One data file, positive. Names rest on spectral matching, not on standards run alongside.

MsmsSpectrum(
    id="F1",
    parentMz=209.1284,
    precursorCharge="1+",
    ms2=[(72.0810, 57, "C4H10N+"), (84.0809, 62, "C5H10N+"), (84.9597, 45), (86.0965, 94, "C5H12N+"), (112.0756, 30), (121.0647, 57, "C8H9O+"), (137.1073, 171, "C8H13N2+"), (163.1230, 880, "C10H15N2+"), (164.1069, 28), (164.1264, 32), (174.9849, 47), (184.9692, 132), (185.9691, 46), (186.9645, 34), (191.1178, 473, "C11H15N2O+"), (209.1284, 999, "C11H17N2O2+ (precursor)")]
)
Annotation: Composition C11H17N2O2+; not identified further. tR 2.3 min.

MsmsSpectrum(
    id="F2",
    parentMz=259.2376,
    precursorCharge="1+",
    ms2=[(55.0547, 40, "C4H7+"), (60.0812, 59, "C3H10N+"), (69.0702, 98, "C5H9+"), (70.0654, 139, "C4H8N+"), (72.0810, 114, "C4H10N+"), (81.0700, 50, "C6H9+"), (84.0808, 148, "C5H10N+"), (85.0285, 184, "C4H5O2+"), (86.0965, 999, "C5H12N+"), (93.0699, 46, "C7H9+"), (103.1229, 100, "C5H15N2+"), (105.0698, 138, "C8H9+"), (116.0705, 69, "C5H10NO2+"), (121.0646, 42, "C8H9O+"), (129.1021, 69, "C6H13N2O+"), (130.0864, 37), (162.1126, 63), (224.2011, 49, "C14H26NO+"), (235.9511, 89), (236.9485, 78), (242.2114, 155, "C14H28NO2+"), (259.2377, 903, "C14H31N2O2+ (precursor)")]
)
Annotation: C14H31N2O2+; most likely C14H30N2O2 as [M+H]+. No structure assigned. Likely class: Fatty Acyls. tR 2.6 min.

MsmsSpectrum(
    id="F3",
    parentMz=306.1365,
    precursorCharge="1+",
    ms2=[(70.0654, 68, "C4H8N+"), (72.0810, 73, "C4H10N+"), (79.0544, 105, "C6H7+"), (81.0700, 81, "C6H9+"), (86.0965, 124, "C5H12N+"), (88.0393, 157, "C3H6NO2+"), (93.0698, 139, "C7H9+"), (95.0854, 68, "C7H11+"), (105.0698, 99, "C8H9+"), (107.0855, 999, "C8H11+"), (121.1011, 176, "C9H13+"), (122.0269, 134, "C3H8NO2S+"), (123.0804, 147, "C8H11O+"), (131.0854, 91, "C10H11+"), (141.0909, 118, "C8H13O2+"), (149.0961, 779, "C10H13O+"), (167.1066, 288, "C10H15O2+"), (202.1073, 114, "C9H16NO4+"), (277.0314, 122), (278.0332, 67), (288.1259, 61, "C13H22NO4S+"), (289.1100, 63, "C13H21O5S+")]
)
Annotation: C13H24NO5S+; most likely C13H23NO5S as [M+H]+. No structure assigned. Likely class: Carboxylic acids and derivatives. tR 2.2 min.

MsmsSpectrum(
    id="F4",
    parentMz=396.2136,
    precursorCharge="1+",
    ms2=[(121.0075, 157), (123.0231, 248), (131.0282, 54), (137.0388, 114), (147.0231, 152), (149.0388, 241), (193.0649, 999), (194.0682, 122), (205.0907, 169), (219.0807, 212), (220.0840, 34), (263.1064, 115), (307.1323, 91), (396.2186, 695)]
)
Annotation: No confident match or formula. tR 2.4 min.

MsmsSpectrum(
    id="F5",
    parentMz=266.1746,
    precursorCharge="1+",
    ms2=[(55.0548, 16, "C4H7+"), (69.0702, 19, "C5H9+"), (70.0654, 49, "C4H8N+"), (72.0810, 113, "C4H10N+"), (84.0445, 19, "C4H6NO+"), (84.0808, 96, "C5H10N+"), (85.0284, 34, "C4H5O2+"), (86.0965, 165, "C5H12N+"), (89.0597, 22), (114.0914, 20, "C6H12NO+"), (116.0705, 16, "C5H10NO2+"), (120.0808, 32, "C8H10N+"), (121.0646, 21, "C8H9O+"), (129.1022, 61), (144.1024, 20, "C7H14NO2+"), (153.1386, 25), (162.1127, 24, "C7H16NO3+"), (175.1190, 24), (176.1436, 25, "C12H18N+"), (204.1384, 135, "C13H18NO+"), (222.1486, 27, "C13H20NO2+"), (266.1745, 999, "C15H24NO3+ (precursor)")]
)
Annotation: Composition C15H24NO3+; not identified further. tR 2.4 min.
Candidates for C15H23NO3 [M+H]+, with the chance of each: 0.21 oxprenolol, C=CCOc1ccccc1OCC(O)CNC(C)C; 0.79 something else

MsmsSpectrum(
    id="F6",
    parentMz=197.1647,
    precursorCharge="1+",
    ms2=[(69.0701, 38), (72.0810, 63, "C4H10N+"), (84.0808, 398, "C5H10N+"), (86.0964, 502, "C5H12N+"), (96.0807, 86, "C6H10N+"), (112.0756, 59, "C6H10NO+"), (120.0807, 32), (121.0226, 32), (121.0647, 31), (124.0756, 999, "C7H10NO+"), (136.1120, 43, "C9H14N+"), (152.1069, 84, "C9H14NO+"), (162.1274, 53, "C11H16N+"), (168.0542, 39), (174.9848, 393), (179.1179, 72), (179.1541, 52, "C11H19N2+"), (180.1040, 54), (180.1382, 884, "C11H18NO+"), (181.1418, 42), (197.1647, 613, "C11H21N2O+ (precursor)")]
)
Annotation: Composition C11H21N2O+; not identified further. tR 2.2 min.

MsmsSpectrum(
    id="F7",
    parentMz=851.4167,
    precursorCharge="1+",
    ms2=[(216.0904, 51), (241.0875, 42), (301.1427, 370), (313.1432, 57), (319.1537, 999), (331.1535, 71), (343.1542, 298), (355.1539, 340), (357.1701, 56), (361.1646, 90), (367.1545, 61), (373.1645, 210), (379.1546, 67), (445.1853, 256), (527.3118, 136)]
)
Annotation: Unassigned. tR 2.1 min.

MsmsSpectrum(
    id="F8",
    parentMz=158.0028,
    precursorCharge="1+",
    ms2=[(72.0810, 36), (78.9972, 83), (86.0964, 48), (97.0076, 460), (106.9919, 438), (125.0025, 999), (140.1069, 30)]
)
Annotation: Not annotated. tR 2.2 min.

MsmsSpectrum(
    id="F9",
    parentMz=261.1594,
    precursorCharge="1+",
    ms2=[(55.0547, 43, "C4H7+"), (70.0653, 75, "C4H8N+"), (72.0810, 102, "C4H10N+"), (84.0808, 113, "C5H10N+"), (85.0284, 56, "C4H5O2+"), (86.0602, 31), (86.0964, 156, "C5H12N+"), (93.0698, 64, "C7H9+"), (95.0855, 111, "C7H11+"), (120.0807, 53, "C8H10N+"), (121.0647, 890, "C8H9O+"), (122.0679, 34), (123.0805, 51, "C8H11O+"), (123.0915, 403, "C7H11N2+"), (129.1021, 64, "C6H13N2O+"), (141.1020, 320, "C7H13N2O+"), (147.1125, 33), (243.1489, 662, "C15H19N2O+"), (244.1000, 32), (244.1525, 50), (261.1593, 999, "C15H21N2O2+ (precursor)")]
)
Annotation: Composition C15H21N2O2+; not identified further. tR 2.5 min.

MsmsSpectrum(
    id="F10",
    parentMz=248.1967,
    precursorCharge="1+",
    ms2=[(69.0701, 34), (70.0654, 44, "C4H8N+"), (72.0810, 79, "C4H10N+"), (84.0444, 37), (84.0808, 999, "C5H10N+"), (85.0284, 93, "C4H5O2+"), (86.0601, 60, "C4H8NO+"), (86.0965, 526, "C5H12N+"), (95.0491, 248, "C6H7O+"), (98.0963, 49, "C6H12N+"), (103.1229, 214, "C5H15N2+"), (110.0599, 45, "C6H8NO+"), (112.0756, 94, "C6H10NO+"), (120.0807, 51, "C8H10N+"), (130.0863, 51, "C6H12NO2+"), (178.1226, 225), (188.0703, 37), (195.1495, 165, "C11H19N2O+"), (196.1331, 120), (213.1597, 276, "C11H21N2O2+"), (231.1702, 48, "C11H23N2O3+"), (248.1989, 67, "C11H26N3O3+ (precursor)")]
)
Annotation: Tentative composition C11H26N3O3+. tR 2.5 min.

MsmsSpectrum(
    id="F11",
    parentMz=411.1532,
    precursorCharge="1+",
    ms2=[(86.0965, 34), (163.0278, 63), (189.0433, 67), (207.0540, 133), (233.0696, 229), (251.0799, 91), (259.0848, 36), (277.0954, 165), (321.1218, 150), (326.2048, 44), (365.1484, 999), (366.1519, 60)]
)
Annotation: Unknown. tR 2.1 min.

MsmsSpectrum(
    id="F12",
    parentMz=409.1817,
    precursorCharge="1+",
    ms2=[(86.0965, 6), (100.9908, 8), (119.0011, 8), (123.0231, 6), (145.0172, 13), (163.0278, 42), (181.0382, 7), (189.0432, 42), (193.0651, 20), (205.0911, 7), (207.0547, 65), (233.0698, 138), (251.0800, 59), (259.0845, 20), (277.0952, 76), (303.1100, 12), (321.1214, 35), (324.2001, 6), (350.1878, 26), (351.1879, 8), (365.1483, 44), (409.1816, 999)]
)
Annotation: No confident match or formula. tR 2.4 min.

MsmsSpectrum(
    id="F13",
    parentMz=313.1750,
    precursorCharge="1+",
    ms2=[(70.0653, 158, "C4H8N+"), (72.0810, 175, "C4H10N+"), (74.0602, 63, "C3H8NO+"), (84.0809, 135, "C5H10N+"), (86.0965, 253, "C5H12N+"), (87.0441, 89, "C4H7O2+"), (89.0597, 86, "C4H9O2+"), (95.0490, 90, "C6H7O+"), (101.0598, 62, "C5H9O2+"), (122.0964, 204, "C8H12N+"), (150.0915, 88, "C9H12NO+"), (164.1070, 177, "C10H14NO+"), (167.1177, 70, "C9H15N2O+"), (197.1286, 66, "C10H17N2O2+"), (209.1266, 65), (231.1489, 149, "C14H19N2O+"), (248.9001, 59), (259.1440, 999, "C15H19N2O2+"), (260.1480, 74), (267.1459, 60), (295.1646, 154, "C15H23N2O4+"), (313.1729, 154, "C15H25N2O5+ (precursor)")]
)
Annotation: Tentative composition C15H25N2O5+. tR 1.9 min.

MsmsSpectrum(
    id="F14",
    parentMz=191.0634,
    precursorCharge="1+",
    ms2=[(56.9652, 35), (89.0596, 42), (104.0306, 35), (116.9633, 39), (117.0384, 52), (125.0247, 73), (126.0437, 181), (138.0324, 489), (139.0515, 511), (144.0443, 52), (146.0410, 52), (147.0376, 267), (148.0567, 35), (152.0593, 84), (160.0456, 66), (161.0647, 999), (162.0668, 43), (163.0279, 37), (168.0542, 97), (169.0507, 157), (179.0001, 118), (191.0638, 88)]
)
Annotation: Unknown. tR 2.1 min.

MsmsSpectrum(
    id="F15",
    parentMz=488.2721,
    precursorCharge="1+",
    ms2=[(70.0654, 171, "C4H8N+"), (72.0810, 351, "C4H10N+"), (83.0604, 108, "C4H7N2+"), (84.0444, 586, "C4H6NO+"), (84.0808, 87, "C5H10N+"), (86.0965, 376, "C5H12N+"), (89.0597, 88, "C4H9O2+"), (101.0709, 999, "C4H9N2O+"), (102.0549, 117, "C4H8NO2+"), (129.0658, 116, "C5H9N2O2+"), (129.1022, 108, "C6H13N2O+"), (132.1018, 254, "C6H14NO2+"), (183.1127, 662, "C9H15N2O2+"), (197.1284, 339, "C10H17N2O2+"), (201.1234, 406, "C9H17N2O3+"), (211.1077, 293, "C10H15N2O3+"), (215.1388, 88, "C10H19N2O3+"), (228.1343, 100, "C10H18N3O3+"), (242.1498, 812, "C11H20N3O3+"), (243.1335, 584, "C11H19N2O4+"), (260.1601, 244, "C11H22N3O4+"), (339.1664, 281, "C15H23N4O5+")]
)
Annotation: C21H38N5O8+; most likely C21H37N5O8 as [M+H]+. No structure assigned. tR 2.5 min.

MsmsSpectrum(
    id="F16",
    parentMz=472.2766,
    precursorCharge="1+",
    ms2=[(70.0654, 478, "C4H8N+"), (72.0810, 74, "C4H10N+"), (84.0807, 31), (86.0965, 318, "C5H12N+"), (159.1127, 267, "C7H15N2O2+"), (173.0921, 999, "C7H13N2O3+"), (174.0959, 31), (187.1077, 226, "C8H15N2O3+"), (203.1024, 63, "C8H15N2O4+"), (245.1128, 37), (286.1755, 63, "C13H24N3O4+"), (332.0989, 31)]
)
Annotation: C21H38N5O7+; most likely C21H37N5O7 as [M+H]+. No structure assigned. tR 2.5 min.

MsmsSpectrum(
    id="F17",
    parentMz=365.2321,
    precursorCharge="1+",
    ms2=[(81.0699, 168, "C6H9+"), (91.0541, 49, "C7H7+"), (93.0697, 59, "C7H9+"), (105.0698, 159, "C8H9+"), (107.0854, 55, "C8H11+"), (119.0854, 114, "C9H11+"), (131.0854, 59, "C10H11+"), (145.1011, 59, "C11H13+"), (147.1167, 999, "C11H15+"), (148.1201, 56), (157.1010, 51, "C12H13+"), (173.0959, 53, "C12H13O+"), (175.1116, 63, "C12H15O+"), (203.1429, 47, "C14H19O+"), (251.1790, 159, "C19H23+"), (269.1894, 267, "C19H25O+"), (287.1996, 54, "C19H27O2+"), (293.1890, 66, "C21H25O+"), (311.1996, 175, "C21H27O2+"), (329.2105, 298, "C21H29O3+"), (347.2215, 221, "C21H31O4+"), (365.2321, 90, "C21H33O5+ (precursor)")]
)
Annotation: Composition C21H33O5+; not identified further. tR 2.7 min.

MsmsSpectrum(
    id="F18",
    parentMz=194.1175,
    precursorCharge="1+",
    ms2=[(56.9652, 37), (70.0654, 44, "C4H8N+"), (72.0810, 39, "C4H10N+"), (84.0808, 78, "C5H10N+"), (84.9598, 86), (86.0965, 84, "C5H12N+"), (89.0597, 107), (93.0698, 33, "C7H9+"), (98.0601, 73, "C5H8NO+"), (121.0647, 999, "C8H9O+ (piece *CCc1ccc(O)cc1)"), (122.0680, 37), (135.0440, 57, "C8H7O2+"), (138.0913, 150, "C8H12NO+ (piece *NCCc1ccc(O)cc1)"), (172.0042, 37), (177.0222, 102), (194.1174, 183, "C11H16NO2+ (precursor)")]
)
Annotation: Level 2: C11H15NO2 | [M+H]+ | CCC(=O)NCCc1ccc(O)cc1 Regioisomers cannot be ruled out by MS2. tR 2.3 min.

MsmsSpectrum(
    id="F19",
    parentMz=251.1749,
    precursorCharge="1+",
    ms2=[(55.0546, 14, "C4H7+"), (70.0653, 37, "C4H8N+"), (72.0809, 141, "C4H10N+"), (84.0808, 67, "C5H10N+"), (84.9597, 21), (86.0964, 131, "C5H12N+"), (105.0697, 22, "C8H9+"), (119.0729, 19, "C8H9N+•"), (120.0808, 17, "C8H10N+"), (129.1021, 17, "C6H13N2O+"), (149.1071, 19, "C9H13N2+"), (151.1228, 117, "C9H15N2+"), (153.1018, 16, "C8H13N2O+"), (198.1125, 21), (201.0067, 15), (204.1381, 97, "C13H18NO+"), (205.1415, 32), (206.0694, 24), (216.1224, 16), (224.0810, 16), (232.9279, 20), (251.1751, 999, "C14H23N2O2+ (precursor)")]
)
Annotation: Composition C14H23N2O2+; not identified further. tR 1.9 min.

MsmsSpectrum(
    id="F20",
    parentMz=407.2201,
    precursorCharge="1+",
    ms2=[(60.0812, 124, "C3H10N+"), (85.0284, 999, "C4H5O2+"), (125.0960, 212, "C8H13O+"), (130.0862, 78, "C6H12NO2+"), (143.1066, 71, "C8H15O2+"), (144.1018, 112, "C7H14NO2+"), (227.1277, 328, "C12H19O4+"), (407.2212, 562, "C18H35N2O6S+ (precursor)")]
)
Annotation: C18H35N2O6S+; most likely C18H34N2O6S as [M+H]+. No structure assigned. tR 2.6 min.
Candidates for C18H34N2O6S [M+H]+, with the chance of each: 0.19 CCCCCC(CC(=O)OC(CC(=O)[O-])C[N+](C)(C)C)SCC(N)C(=O)O (in silico); 0.81 something else

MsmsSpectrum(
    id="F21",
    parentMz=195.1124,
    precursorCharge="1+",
    ms2=[(70.0654, 27, "C4H8N+"), (72.0810, 24, "C4H10N+"), (84.0808, 48, "C5H10N+"), (86.0964, 91, "C5H12N+"), (87.0440, 24, "C4H7O2+"), (89.0597, 247), (94.0650, 39, "C6H8N+"), (98.0600, 30, "C5H8NO+"), (109.0760, 22, "C6H9N2+"), (111.0912, 23, "C6H11N2+"), (133.0858, 51), (135.0439, 39, "C8H7O2+"), (135.0914, 24, "C8H11N2+"), (136.0757, 24, "C8H10NO+"), (138.0660, 57), (139.1228, 24, "C8H15N2+"), (149.1073, 140, "C9H13N2+"), (150.1146, 27, "C9H14N2+•"), (166.0860, 23, "C9H12NO2+"), (177.1020, 201, "C10H13N2O+"), (177.1376, 27), (195.1125, 999, "C10H15N2O2+ (precursor)")]
)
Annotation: C10H15N2O2+; most likely C10H14N2O2 as [M+H]+. No structure assigned. tR 1.9 min.

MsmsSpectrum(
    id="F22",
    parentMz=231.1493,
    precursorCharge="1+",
    ms2=[(93.0698, 29, "C7H9+"), (100.0756, 23, "C5H10NO+"), (111.0916, 560, "C6H11N2+"), (121.0647, 489, "C8H9O+"), (122.0680, 18), (144.0807, 244, "C10H10N+"), (231.1491, 999, "C14H19N2O+ (precursor)")]
)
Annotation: Composition C14H19N2O+; not identified further. tR 2.5 min.

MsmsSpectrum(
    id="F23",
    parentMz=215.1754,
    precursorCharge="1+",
    ms2=[(57.0338, 43, "C3H5O+"), (69.0702, 59, "C5H9+"), (70.0655, 126, "C4H8N+"), (72.0810, 154, "C4H10N+"), (84.0809, 151, "C5H10N+"), (84.9598, 186), (86.0601, 76, "C4H8NO+"), (86.0965, 999, "C5H12N+"), (114.0914, 48, "C6H12NO+"), (116.0706, 43, "C5H10NO2+"), (128.1070, 118, "C7H14NO+"), (129.1021, 48, "C6H13N2O+"), (142.1227, 600, "C8H16NO+"), (145.1336, 87, "C7H17N2O+"), (158.9280, 75), (159.1492, 829, "C8H19N2O+"), (176.9383, 136), (180.1381, 62, "C11H18NO+"), (197.1651, 54, "C11H21N2O+"), (198.1488, 112, "C11H20NO2+"), (204.9332, 67), (215.1752, 364, "C11H23N2O2+ (precursor)")]
)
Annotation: Composition C11H23N2O2+; not identified further. Likely class: Carboxylic acids and derivatives. tR 2.0 min.

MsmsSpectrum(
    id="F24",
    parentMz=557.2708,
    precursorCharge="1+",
    ms2=[(70.0654, 857, "C4H8N+"), (72.0810, 37), (86.0964, 49, "C5H12N+"), (116.0706, 227, "C5H10NO2+"), (127.0866, 678, "C6H11N2O+"), (130.0650, 118, "C9H8N+"), (132.0809, 39), (155.0815, 706, "C7H11N2O2+"), (159.0916, 470, "C10H11N2+"), (170.0602, 42, "C11H8NO+"), (213.1233, 999, "C10H17N2O3+"), (214.1268, 46), (229.1550, 72, "C11H21N2O3+"), (266.0913, 31), (270.1447, 425, "C12H20N3O4+")]
)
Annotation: Composition C27H37N6O7+; not identified further. Likely class: Polypeptides. tR 2.6 min.

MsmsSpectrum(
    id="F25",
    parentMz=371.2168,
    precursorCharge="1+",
    ms2=[(81.0336, 221, "C5H5O+"), (86.0964, 252, "C5H12N+"), (89.0597, 206, "C4H9O2+"), (96.0443, 76, "C5H6NO+"), (103.0389, 190, "C4H7O3+"), (108.0443, 100, "C6H6NO+"), (133.0859, 120), (135.0803, 125, "C9H11O+"), (138.0548, 97, "C7H8NO2+"), (140.1069, 94, "C8H14NO+"), (164.1070, 934, "C10H14NO+"), (168.1018, 151, "C9H14NO2+"), (186.1123, 117, "C9H16NO3+"), (194.1175, 164, "C11H16NO2+"), (196.1331, 448, "C11H18NO2+"), (210.1124, 261, "C11H16NO3+"), (212.1281, 330, "C11H18NO3+"), (277.1904, 255, "C16H25N2O2+"), (323.1962, 999, "C17H27N2O4+"), (324.1993, 84), (353.2072, 196, "C18H29N2O5+"), (371.2178, 229, "C18H31N2O6+ (precursor)")]
)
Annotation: Tentative composition C18H31N2O6+. tR 2.0 min.

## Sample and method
Organism: Homo sapiens
MS platform: Q Exactive
Study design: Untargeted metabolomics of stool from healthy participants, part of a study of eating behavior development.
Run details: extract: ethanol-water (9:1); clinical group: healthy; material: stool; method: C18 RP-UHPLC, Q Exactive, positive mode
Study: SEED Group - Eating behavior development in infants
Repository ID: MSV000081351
